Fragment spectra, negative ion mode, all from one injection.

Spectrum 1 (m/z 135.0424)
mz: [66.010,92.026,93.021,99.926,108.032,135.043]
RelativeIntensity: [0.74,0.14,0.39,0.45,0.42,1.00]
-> C4H3N6-; most likely C4H4N6 as [M-H]-. No structure assigned. RT = 137 s Collision energy 40.
Chance of each structure for C4H4N6 [M-H]-: [1,2,4]triazolo[1,5-a][1,3,5]triazin-7-amine, Nc1ncnc2ncnn12: 5%; 4,6-diamino-1,3,5-triazine-2-carbonitrile, N#Cc1nc(N)nc(N)n1: 5%; N=c1nc2nc[nH]nc-2[nH]1 (in silico): 3%; something else: 87%

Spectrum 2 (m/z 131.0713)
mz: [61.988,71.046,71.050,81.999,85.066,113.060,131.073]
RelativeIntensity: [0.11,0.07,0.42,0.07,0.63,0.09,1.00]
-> Ion formula C6H11O3-; adduct and structure open. RT = 138 s Collision energy 40.
Fragment ions: 71.050 C4H7O- (C2H4O2 lost); 85.066 C5H9O- (CH2O2 lost); 113.060 C6H9O2- (H2O lost); 131.073 C6H11O3- (precursor)

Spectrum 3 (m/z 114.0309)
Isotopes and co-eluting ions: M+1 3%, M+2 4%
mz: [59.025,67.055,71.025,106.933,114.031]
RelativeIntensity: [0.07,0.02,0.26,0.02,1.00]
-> C3H4N3O2-; most likely C3H5N3O2 as [M-H]-. No structure assigned. RT = 139 s Collision energy 40.
Chance of each structure for C3H5N3O2 [M-H]-: 1-Aminohydantoin, NN1CC(=O)NC1=O: 38%; something else: 62%
Fragment ions: 71.025 C2H3N2O- (HNCO lost); 114.031 C3H4N3O2- (precursor)

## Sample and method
Mass spectrometer: Thermo Orbitrap Exploris 120
Run type: pooled QC
Run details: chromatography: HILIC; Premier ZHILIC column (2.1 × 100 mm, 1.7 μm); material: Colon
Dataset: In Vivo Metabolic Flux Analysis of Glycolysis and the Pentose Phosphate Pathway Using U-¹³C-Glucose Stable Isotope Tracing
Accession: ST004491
